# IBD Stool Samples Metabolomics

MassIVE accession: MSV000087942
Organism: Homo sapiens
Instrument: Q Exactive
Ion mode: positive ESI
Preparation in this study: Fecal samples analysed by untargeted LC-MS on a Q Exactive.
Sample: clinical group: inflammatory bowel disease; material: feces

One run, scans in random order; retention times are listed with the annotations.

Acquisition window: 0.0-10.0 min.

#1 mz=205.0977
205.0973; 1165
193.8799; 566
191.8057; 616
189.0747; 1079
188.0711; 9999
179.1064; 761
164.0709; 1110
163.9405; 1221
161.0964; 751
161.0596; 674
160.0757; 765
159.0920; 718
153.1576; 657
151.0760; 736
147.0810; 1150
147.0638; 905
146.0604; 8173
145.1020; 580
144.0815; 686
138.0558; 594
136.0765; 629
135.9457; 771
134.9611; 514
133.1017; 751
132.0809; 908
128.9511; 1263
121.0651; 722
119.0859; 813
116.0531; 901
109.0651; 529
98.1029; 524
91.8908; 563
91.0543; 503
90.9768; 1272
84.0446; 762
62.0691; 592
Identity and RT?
C11H13N2O2+; most likely C11H12N2O2 as [M+H]+. No structure assigned. Confidence 0.90. Retention 1.4 min.
Peaks: 205.0973 = precursor | 188.0711 = C11H10NO2+ loss of NH3 | 164.0709 = C9H10NO2+ loss of C2H3N | 161.0596 = C10H9O2+ loss of CH4N2 | 160.0757 = C10H10NO+ loss of CH3NO | 159.0920 = C10H11N2+ loss of CH2O2 | 151.0760 = C9H11O2+ loss of C2H2N2 | 147.0810 = C10H11O+ loss of CH2N2O | 146.0604 = C9H8NO+ loss of C2H5NO | 144.0815 = C10H10N+ loss of CH3NO2 | 138.0558 = C7H8NO2+ loss of C4H5N | 136.0765 = C8H10NO+ loss of C3H3NO | 133.1017 = C10H13+ loss of CN2O2 | 132.0809 = C9H10N+ loss of C2H3NO2 | 121.0651 = C8H9O+ loss of C3H4N2O | 119.0859 = C9H11+ loss of C2H2N2O2 | 109.0651 = C7H9O+ loss of C4H4N2O | 91.0543 = C7H7+ loss of C4H6N2O2 | 84.0446 = C4H6NO+ loss of C7H7NO
Candidates for C11H12N2O2 [M+H]+, with the chance of each: 26% Tryptophan, NC(Cc1c[nH]c2ccccc12)C(=O)O | 74% none of these

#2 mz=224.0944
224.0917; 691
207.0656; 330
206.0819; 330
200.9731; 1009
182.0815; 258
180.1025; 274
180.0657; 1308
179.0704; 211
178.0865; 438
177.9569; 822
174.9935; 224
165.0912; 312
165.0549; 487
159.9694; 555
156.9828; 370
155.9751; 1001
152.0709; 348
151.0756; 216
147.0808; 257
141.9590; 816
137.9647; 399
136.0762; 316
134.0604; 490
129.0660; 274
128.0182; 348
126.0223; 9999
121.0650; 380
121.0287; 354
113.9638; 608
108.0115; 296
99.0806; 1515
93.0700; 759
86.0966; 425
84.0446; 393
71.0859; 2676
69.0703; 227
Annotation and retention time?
C8H18NO4S+; most likely C8H17NO4S as [M+H]+. No structure assigned. Class: Fatty Acyls. Confidence 0.95. Retention 2.0 min.
Peaks: 134.0604 = C8H8NO+ loss of H10O3S | 126.0223 = C2H8NO3S+ loss of C6H10O | 99.0806 = C6H11O+ loss of C2H7NO3S | 93.0700 = C7H9+ loss of CH9NO4S | 86.0966 = C5H12N+ loss of C3H6O4S | 71.0859 = C5H11+ loss of C3H7NO4S

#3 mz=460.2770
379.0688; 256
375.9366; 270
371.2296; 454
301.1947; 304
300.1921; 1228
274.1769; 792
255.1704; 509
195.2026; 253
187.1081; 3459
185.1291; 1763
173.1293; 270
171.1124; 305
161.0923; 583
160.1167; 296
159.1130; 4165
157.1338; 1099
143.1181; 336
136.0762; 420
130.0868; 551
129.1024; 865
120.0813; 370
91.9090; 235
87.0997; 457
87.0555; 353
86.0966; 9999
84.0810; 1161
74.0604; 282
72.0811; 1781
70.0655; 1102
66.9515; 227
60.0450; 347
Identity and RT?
C20H38N5O7+; most likely C20H37N5O7 as [M+H]+. No structure assigned. Class: Carboxylic acids and derivatives. Confidence 0.95. Retention 2.1 min.
Peaks: 371.2296 = C17H31N4O5+ loss of C3H7NO2 | 300.1921 = C14H26N3O4+ loss of C6H12N2O3 | 274.1769 = C12H24N3O4+ loss of C8H14N2O3 | 255.1704 = C13H23N2O3+ | 187.1081 = C8H15N2O3+ | 185.1291 = C9H17N2O2+ | 161.0923 = C6H13N2O3+ | 159.1130 = C7H15N2O2+ | 157.1338 = C8H17N2O+ | 136.0762 = C8H10NO+ | 130.0868 = C6H12NO2+ | 129.1024 = C6H13N2O+ | 86.0966 = C5H12N+ | 84.0810 = C5H10N+ | 72.0811 = C4H10N+ | 70.0655 = C4H8N+
Candidates for C20H37N5O7 [M+H]+, with the chance of each: 11% CCC(C)C(NC(=O)C(NC(=O)C(N)CO)C(C)C)C(=O)NC(C)C(=O)NC(C)C(=O)O (in silico) | 89% none of these

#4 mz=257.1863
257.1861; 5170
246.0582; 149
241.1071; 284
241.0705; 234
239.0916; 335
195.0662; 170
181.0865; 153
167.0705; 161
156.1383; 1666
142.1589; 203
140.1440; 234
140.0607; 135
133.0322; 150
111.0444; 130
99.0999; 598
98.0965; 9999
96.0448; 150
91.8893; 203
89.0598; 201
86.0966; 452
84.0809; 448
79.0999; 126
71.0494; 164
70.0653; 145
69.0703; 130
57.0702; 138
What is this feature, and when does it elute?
C13H25N2O3+; most likely C13H24N2O3 as [M+H]+. No structure assigned. Class: Carboxylic acids and derivatives. Confidence 0.94. Retention 2.0 min.
Peaks: 257.1861 = precursor | 156.1383 = C9H18NO+ loss of C4H7NO2 | 98.0965 = C6H12N+ loss of C7H13NO3 | 86.0966 = C5H12N+ loss of C8H13NO3 | 84.0809 = C5H10N+ loss of C8H15NO3

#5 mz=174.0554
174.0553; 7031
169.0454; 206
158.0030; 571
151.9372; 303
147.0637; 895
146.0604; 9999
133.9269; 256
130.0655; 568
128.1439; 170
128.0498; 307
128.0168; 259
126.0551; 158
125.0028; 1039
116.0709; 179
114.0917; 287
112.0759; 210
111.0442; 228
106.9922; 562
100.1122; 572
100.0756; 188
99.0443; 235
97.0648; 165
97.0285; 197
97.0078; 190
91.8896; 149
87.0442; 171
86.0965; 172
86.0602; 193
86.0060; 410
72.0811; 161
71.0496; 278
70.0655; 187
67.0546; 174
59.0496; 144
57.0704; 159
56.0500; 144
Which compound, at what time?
C10H8NO2+; most likely C10H7NO2 as [M+H]+. No structure assigned. Confidence 0.95. Retention 1.3 min.
Peaks: 174.0553 = precursor | 146.0604 = C9H8NO+ loss of CO | 130.0655 = C9H8N+ loss of CO2
Candidates for C10H7NO2 [M+H]+, with the chance of each: 21% 2-quinolinecarboxylic acid, O=C(O)c1ccc2ccccc2n1 | 79% none of these

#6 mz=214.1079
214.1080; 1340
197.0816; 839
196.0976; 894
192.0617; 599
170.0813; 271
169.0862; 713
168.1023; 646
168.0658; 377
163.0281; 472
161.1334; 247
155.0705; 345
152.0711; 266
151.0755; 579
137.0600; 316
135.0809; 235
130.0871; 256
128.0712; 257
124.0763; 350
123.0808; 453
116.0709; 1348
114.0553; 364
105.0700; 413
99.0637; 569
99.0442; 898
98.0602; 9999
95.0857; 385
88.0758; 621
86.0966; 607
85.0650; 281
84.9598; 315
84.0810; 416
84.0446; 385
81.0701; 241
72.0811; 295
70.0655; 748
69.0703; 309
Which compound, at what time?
Ion formula C10H16NO4+; adduct and structure open. Confidence 0.94. Retention 1.2 min.
Peaks: 214.1080 = precursor | 197.0816 = C10H13O4+ loss of NH3 | 196.0976 = C10H14NO3+ loss of H2O | 169.0862 = C9H13O3+ loss of CH3NO | 168.1023 = C9H14NO2+ loss of CH2O2 | 151.0755 = C9H11O2+ loss of CH5NO2 | 123.0808 = C8H11O+ loss of C2H5NO3 | 116.0709 = C5H10NO2+ loss of C5H6O2 | 105.0700 = C8H9+ loss of C2H7NO4 | 99.0442 = C5H7O2+ loss of C5H9NO2 | 98.0602 = C5H8NO+ loss of C5H8O3 | 88.0758 = C4H10NO+ loss of C6H6O3 | 86.0966 = C5H12N+ loss of C5H4O4 | 84.0810 = C5H10N+ loss of C5H6O4 | 70.0655 = C4H8N+ loss of C6H8O4

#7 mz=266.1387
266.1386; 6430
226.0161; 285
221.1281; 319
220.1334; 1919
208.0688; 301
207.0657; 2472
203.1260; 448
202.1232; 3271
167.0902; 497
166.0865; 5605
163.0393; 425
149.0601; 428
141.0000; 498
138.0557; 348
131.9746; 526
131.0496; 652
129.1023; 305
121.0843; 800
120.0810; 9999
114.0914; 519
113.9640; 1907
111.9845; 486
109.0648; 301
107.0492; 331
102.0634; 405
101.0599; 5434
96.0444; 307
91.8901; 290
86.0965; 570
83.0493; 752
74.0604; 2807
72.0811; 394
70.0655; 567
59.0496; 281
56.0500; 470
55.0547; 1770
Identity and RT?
Ion formula C14H20NO4+; adduct and structure open. Class: Carboxylic acids and derivatives. Confidence 1.00. Retention 1.1 min.
Peaks: 266.1386 = precursor | 220.1334 = C13H18NO2+ loss of CH2O2 | 207.0657 = C11H11O4+ loss of C3H9N | 202.1232 = C13H16NO+ loss of CH2O2 + H2O | 166.0865 = C9H12NO2+ loss of C5H8O2 | 163.0393 = C9H7O3+ loss of C5H13NO | 149.0601 = C9H9O2+ loss of C5H11NO2 | 131.0496 = C9H7O+ loss of C5H13NO3 | 120.0810 = C8H10N+ loss of C6H10O4 | 114.0914 = C6H12NO+ loss of C8H8O3 | 101.0599 = C5H9O2+ loss of C9H11NO2 | 86.0965 = C5H12N+ loss of C9H8O4 | 83.0493 = C5H7O+ loss of C9H13NO3 | 74.0604 = C3H8NO+ loss of C11H12O3 | 70.0655 = C4H8N+ loss of C10H12O4 | 56.0500 = C3H6N+ | 55.0547 = C4H7+

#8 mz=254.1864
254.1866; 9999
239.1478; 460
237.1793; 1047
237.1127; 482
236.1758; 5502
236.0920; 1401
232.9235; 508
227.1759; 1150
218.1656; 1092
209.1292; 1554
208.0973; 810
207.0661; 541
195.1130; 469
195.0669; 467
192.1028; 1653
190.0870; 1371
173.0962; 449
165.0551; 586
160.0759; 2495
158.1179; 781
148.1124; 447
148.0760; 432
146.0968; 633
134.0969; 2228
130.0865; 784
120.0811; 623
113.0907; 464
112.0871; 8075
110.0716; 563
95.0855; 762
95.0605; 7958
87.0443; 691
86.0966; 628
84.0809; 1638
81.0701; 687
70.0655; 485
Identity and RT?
C13H24N3O2+; most likely C13H23N3O2 as [M+H]+. No structure assigned. Confidence 0.90. Retention 1.1 min.
Peaks: 254.1866 = precursor | 236.1758 = C13H22N3O+ loss of H2O | 227.1759 = C12H23N2O2+ loss of HCN | 218.1656 = C13H20N3+ loss of 2 H2O | 209.1292 = C11H17N2O2+ loss of C2H7N | 195.1130 = C10H15N2O2+ loss of C3H9N | 158.1179 = C8H16NO2+ loss of C5H8N2 | 148.1124 = C10H14N+ loss of C3H10N2O2 | 146.0968 = C10H12N+ loss of C3H12N2O2 | 134.0969 = C9H12N+ loss of C4H12N2O2 | 130.0865 = C6H12NO2+ loss of C7H12N2 | 120.0811 = C8H10N+ loss of C5H14N2O2 | 112.0871 = C5H10N3+ loss of C8H14O2 | 110.0716 = C5H8N3+ loss of C8H16O2 | 95.0855 = C7H11+ loss of C6H13N3O2 | 95.0605 = C5H7N2+ loss of C8H17NO2 | 87.0443 = C4H7O2+ loss of C9H17N3 | 86.0966 = C5H12N+ loss of C8H12N2O2 | 84.0809 = C5H10N+ loss of C8H14N2O2 | 81.0701 = C6H9+ loss of C7H15N3O2 | 70.0655 = C4H8N+ loss of C9H16N2O2

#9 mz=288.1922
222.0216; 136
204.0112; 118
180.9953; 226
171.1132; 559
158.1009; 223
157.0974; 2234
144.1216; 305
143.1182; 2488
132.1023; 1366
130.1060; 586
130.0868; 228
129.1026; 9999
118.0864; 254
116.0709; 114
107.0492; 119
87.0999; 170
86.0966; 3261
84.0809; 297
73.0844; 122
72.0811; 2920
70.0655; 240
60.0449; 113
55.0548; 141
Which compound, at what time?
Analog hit: ValylIsoleucine | CCC(C)C(NC(=O)C(N)C(C)C)C(=O)O | [M+H]+ | delta +57.0215 | +C2H3NO. 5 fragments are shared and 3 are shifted. Likely C13H25N3O4, observed as [M+H]+. The link is tentative. Retention 2.1 min.
Peaks: 143.1182 = C7H15N2O+ loss of C6H11NO3 | 132.1023 = C6H14NO2+ loss of C7H12N2O2 | 129.1026 = C6H13N2O+ loss of C7H13NO3 | 116.0709 = C5H10NO2+ loss of C8H16N2O2 | 86.0966 = C5H12N+ | 84.0809 = C5H10N+ | 72.0811 = C4H10N+ | 70.0655 = C4H8N+ | 55.0548 = C4H7+

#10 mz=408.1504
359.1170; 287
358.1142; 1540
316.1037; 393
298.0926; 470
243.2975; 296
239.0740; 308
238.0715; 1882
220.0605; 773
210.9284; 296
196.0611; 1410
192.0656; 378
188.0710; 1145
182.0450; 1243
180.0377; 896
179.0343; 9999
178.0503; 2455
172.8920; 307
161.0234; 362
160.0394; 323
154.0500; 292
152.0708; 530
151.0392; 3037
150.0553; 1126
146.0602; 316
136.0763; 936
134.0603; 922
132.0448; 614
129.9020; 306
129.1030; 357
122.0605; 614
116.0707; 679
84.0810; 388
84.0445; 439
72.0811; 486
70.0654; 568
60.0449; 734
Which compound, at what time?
Ion formula C16H26NO11+; adduct and structure open. Class: Organooxygen compounds. Confidence 0.99. Retention 1.1 min.
Peaks: 358.1142 = C15H20NO9+ loss of CH6O2 | 298.0926 = C13H16NO7+ loss of C3H10O4 | 220.0605 = C11H10NO4+ loss of C5H16O7 | 196.0611 = C9H10NO4+ | 188.0710 = C11H10NO2+ | 182.0450 = C8H8NO4+ | 179.0343 = C9H7O4+ | 178.0503 = C9H8NO3+ | 152.0708 = C8H10NO2+ | 151.0392 = C8H7O3+ | 150.0553 = C8H8NO2+ | 136.0763 = C8H10NO+ | 134.0603 = C8H8NO+ | 132.0448 = C8H6NO+ | 122.0605 = C7H8NO+ | 116.0707 = C5H10NO2+ | 84.0445 = C4H6NO+ | 72.0811 = C4H10N+ | 70.0654 = C4H8N+ | 60.0449 = C2H6NO+

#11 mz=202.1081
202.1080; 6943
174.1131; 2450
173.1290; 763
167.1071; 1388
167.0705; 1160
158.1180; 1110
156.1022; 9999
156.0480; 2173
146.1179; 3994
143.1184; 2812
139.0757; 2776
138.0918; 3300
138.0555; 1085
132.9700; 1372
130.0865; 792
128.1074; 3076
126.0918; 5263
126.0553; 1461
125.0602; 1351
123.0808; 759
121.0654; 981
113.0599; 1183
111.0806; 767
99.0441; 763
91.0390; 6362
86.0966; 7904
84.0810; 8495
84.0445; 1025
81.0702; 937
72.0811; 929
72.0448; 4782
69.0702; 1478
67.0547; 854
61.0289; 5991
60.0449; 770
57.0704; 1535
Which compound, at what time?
Ion formula C9H16NO4+; adduct and structure open. Confidence 0.97. Retention 2.1 min.
Peaks: 202.1080 = precursor | 174.1131 = C8H16NO3+ loss of CO | 167.0705 = C9H11O3+ loss of H2O + NH3 | 158.1180 = C8H16NO2+ loss of CO2 | 156.1022 = C8H14NO2+ loss of CH2O2 | 146.1179 = C7H16NO2+ loss of C2O2 | 139.0757 = C8H11O2+ loss of CH5NO2 | 138.0918 = C8H12NO+ loss of CH2O2 + H2O | 138.0555 = C7H8NO2+ loss of C2H8O2 | 130.0865 = C6H12NO2+ loss of C3H4O2 | 128.1074 = C7H14NO+ loss of C2H2O3 | 126.0918 = C7H12NO+ loss of C2H4O3 | 126.0553 = C6H8NO2+ loss of C3H8O2 | 125.0602 = C7H9O2+ loss of C2H7NO2 | 123.0808 = C8H11O+ loss of CH5NO3 | 121.0654 = C8H9O+ loss of CH7NO3 | 113.0599 = C6H9O2+ loss of C3H7NO2 | 111.0806 = C7H11O+ loss of C2H5NO3 | 99.0441 = C5H7O2+ loss of C4H9NO2 | 91.0390 = C3H7O3+ loss of C6H9NO | 86.0966 = C5H12N+ loss of C4H4O4 | 84.0810 = C5H10N+ loss of C4H6O4 | 84.0445 = C4H6NO+ loss of C5H10O3 | 81.0702 = C6H9+ loss of C3H7NO4 | 72.0811 = C4H10N+ loss of C5H6O4 | 72.0448 = C3H6NO+ loss of C6H10O3 | 69.0702 = C5H9+ loss of C4H7NO4 | 67.0547 = C5H7+ loss of C4H9NO4 | 61.0289 = C2H5O2+ loss of C7H11NO2 | 60.0449 = C2H6NO+ loss of C7H10O3 | 57.0704 = C4H9+ loss of C5H7NO4

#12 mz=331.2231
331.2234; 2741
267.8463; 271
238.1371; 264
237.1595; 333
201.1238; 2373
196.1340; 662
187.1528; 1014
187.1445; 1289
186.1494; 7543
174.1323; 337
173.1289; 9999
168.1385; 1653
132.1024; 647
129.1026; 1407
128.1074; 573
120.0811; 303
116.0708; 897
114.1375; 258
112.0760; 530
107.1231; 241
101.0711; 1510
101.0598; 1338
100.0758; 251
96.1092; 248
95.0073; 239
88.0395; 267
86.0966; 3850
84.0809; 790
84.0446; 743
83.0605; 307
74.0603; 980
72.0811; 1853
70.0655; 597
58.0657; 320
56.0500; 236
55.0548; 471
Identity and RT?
C16H31N2O5+; most likely C16H30N2O5 as [M+H]+. No structure assigned. Confidence 0.95. Retention 1.9 min.
Peaks: 331.2234 = precursor | 201.1238 = C9H17N2O3+ loss of C7H14O2 | 196.1340 = C11H18NO2+ loss of C5H13NO3 | 187.1445 = C9H19N2O2+ loss of C7H12O3 | 186.1494 = C10H20NO2+ loss of C6H11NO3 | 173.1289 = C8H17N2O2+ loss of C8H14O3 | 168.1385 = C10H18NO+ loss of C6H13NO4 | 132.1024 = C6H14NO2+ loss of C10H17NO3 | 129.1026 = C6H13N2O+ | 128.1074 = C7H14NO+ | 116.0708 = C5H10NO2+ | 112.0760 = C6H10NO+ | 101.0711 = C4H9N2O+ | 101.0598 = C5H9O2+ | 86.0966 = C5H12N+ | 84.0809 = C5H10N+ | 84.0446 = C4H6NO+ | 74.0603 = C3H8NO+ | 72.0811 = C4H10N+ | 70.0655 = C4H8N+ | 55.0548 = C4H7+

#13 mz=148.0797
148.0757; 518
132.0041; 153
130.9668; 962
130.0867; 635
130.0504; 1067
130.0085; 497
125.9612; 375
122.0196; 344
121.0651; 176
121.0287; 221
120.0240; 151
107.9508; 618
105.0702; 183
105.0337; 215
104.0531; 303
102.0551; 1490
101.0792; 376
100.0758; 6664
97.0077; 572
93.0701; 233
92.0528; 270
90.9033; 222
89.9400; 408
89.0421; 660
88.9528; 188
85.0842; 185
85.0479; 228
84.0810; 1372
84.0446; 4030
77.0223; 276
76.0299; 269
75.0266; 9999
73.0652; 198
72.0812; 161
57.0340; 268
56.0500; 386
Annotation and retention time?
C6H14NOS+; most likely C6H13NOS as [M+H]+. No structure assigned. Class: Carboximidic acids and derivatives. Confidence 0.97. Retention 1.3 min.
Peaks: 100.0758 = C5H10NO+ loss of CH4S | 89.0421 = C4H9S+ loss of C2H5NO | 84.0810 = C5H10N+ loss of CH4OS | 84.0446 = C4H6NO+ loss of C2H8S | 75.0266 = C3H7S+ loss of C3H7NO
Candidates for C6H13NOS [M+H]+, with the chance of each: 22% N-(2-methylsulfanylethyl)propanamide, CCC(=O)NCCSC (in silico) | 78% none of these

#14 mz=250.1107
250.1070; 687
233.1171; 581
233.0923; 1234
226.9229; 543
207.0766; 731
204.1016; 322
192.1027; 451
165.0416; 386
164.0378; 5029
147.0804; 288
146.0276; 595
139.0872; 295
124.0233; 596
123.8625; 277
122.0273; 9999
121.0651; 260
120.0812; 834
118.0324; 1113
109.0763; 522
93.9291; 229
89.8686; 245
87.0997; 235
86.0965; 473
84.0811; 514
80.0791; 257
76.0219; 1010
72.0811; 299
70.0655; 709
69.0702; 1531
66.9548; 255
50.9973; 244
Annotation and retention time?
C10H20NO4S+; most likely C10H19NO4S as [M+H]+. No structure assigned. Class: Carboxylic acids and derivatives. Confidence 0.94. Retention 1.8 min.
Peaks: 164.0378 = C5H10NO3S+ loss of C5H10O | 146.0276 = C5H8NO2S+ loss of C5H12O2 | 122.0273 = C3H8NO2S+ loss of C7H12O2 | 120.0812 = C8H10N+ loss of C2H10O4S | 118.0324 = C4H8NOS+ loss of C6H12O3 | 86.0965 = C5H12N+ loss of C5H8O4S | 84.0811 = C5H10N+ loss of C5H10O4S | 76.0219 = C2H6NS+ loss of C8H14O4 | 70.0655 = C4H8N+ loss of C6H12O4S | 69.0702 = C5H9+ loss of C5H11NO4S
Candidates for C10H19NO4S [M+H]+, with the chance of each: 17% N-acetylfelinine*, CC(=O)NC(CSC(C)(C)CCO)C(=O)O | 4% CC(=O)NC(CSCCC(C)(C)O)C(=O)O | 79% none of these

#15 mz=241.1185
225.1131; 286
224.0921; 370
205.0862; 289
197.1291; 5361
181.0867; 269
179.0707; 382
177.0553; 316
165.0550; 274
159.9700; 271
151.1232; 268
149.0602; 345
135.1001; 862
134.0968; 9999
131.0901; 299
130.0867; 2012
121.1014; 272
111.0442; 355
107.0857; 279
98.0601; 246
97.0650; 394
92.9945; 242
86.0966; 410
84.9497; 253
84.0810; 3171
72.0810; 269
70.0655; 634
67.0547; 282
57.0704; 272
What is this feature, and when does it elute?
C11H17N2O4+; most likely C11H16N2O4 as [M+H]+. No structure assigned. Class: Carboxylic acids and derivatives. Confidence 0.89. Retention 1.6 min.
Peaks: 197.1291 = C10H17N2O2+ loss of CO2 | 134.0968 = C9H12N+ loss of C2H5NO4 | 130.0867 = C6H12NO2+ loss of C5H5NO2 | 86.0966 = C5H12N+ loss of C6H5NO4 | 84.0810 = C5H10N+ loss of C6H7NO4 | 70.0655 = C4H8N+ loss of C7H9NO4
Candidates for C11H16N2O4 [M+H]+, with the chance of each: 12% NC(CCCCn1cccc1C(=O)O)C(=O)O (in silico) | 88% none of these

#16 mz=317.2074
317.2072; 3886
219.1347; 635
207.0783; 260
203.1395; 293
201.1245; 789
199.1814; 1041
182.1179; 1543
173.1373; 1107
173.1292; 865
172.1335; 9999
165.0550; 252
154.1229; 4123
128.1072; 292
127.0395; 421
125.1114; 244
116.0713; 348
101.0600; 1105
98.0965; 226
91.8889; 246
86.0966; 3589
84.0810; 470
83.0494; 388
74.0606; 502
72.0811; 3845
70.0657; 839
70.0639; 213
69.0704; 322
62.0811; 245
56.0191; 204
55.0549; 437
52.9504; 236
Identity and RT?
C15H29N2O5+; most likely C15H28N2O5 as [M+H]+. No structure assigned. Class: Carboxylic acids and derivatives. Confidence 0.94. Retention 1.3 min.
Peaks: 317.2072 = precursor | 219.1347 = C9H19N2O4+ loss of C6H10O | 201.1245 = C9H17N2O3+ loss of C6H12O2 | 199.1814 = C11H23N2O+ loss of C4H6O4 | 182.1179 = C10H16NO2+ loss of C5H13NO3 | 173.1292 = C8H17N2O2+ loss of C7H12O3 | 172.1335 = C9H18NO2+ loss of C6H11NO3 | 154.1229 = C9H16NO+ loss of C6H13NO4 | 127.0395 = C6H7O3+ loss of C9H22N2O2 | 101.0600 = C5H9O2+ | 86.0966 = C5H12N+ | 84.0810 = C5H10N+ | 74.0606 = C3H8NO+ | 72.0811 = C4H10N+ | 70.0657 = C4H8N+ | 55.0549 = C4H7+
Candidates for C15H28N2O5 [M+H]+, with the chance of each: 12% CCC(O)CC(=O)NC(C(=O)NC(C(=O)O)C(C)C)C(C)C (in silico) | 88% none of these

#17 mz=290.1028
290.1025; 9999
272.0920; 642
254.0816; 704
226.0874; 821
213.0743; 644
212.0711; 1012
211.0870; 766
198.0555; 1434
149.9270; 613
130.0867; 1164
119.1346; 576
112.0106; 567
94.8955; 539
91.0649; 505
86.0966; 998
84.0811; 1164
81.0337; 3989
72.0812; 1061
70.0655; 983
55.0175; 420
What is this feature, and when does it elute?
Ion formula probably C15H16NO5+. Confidence 0.55. Retention 1.3 min.
Peaks: 290.1025 = precursor | 272.0920 = C15H14NO4+ loss of H2O | 254.0816 = C15H12NO3+ loss of 2 H2O | 226.0874 = C14H12NO2+ loss of CH2O2 + H2O | 212.0711 = C13H10NO2+ loss of C2H6O3 | 198.0555 = C12H8NO2+ loss of C3H8O3 | 84.0811 = C5H10N+ | 81.0337 = C5H5O+ | 72.0812 = C4H10N+ | 70.0655 = C4H8N+ | 55.0175 = C3H3O+
Candidates for C15H15NO5 [M+H]+, with the chance of each: 13% COC(=O)C1C2C=CC3(CN(Cc4ccco4)C(=O)C13)O2 | 87% none of these
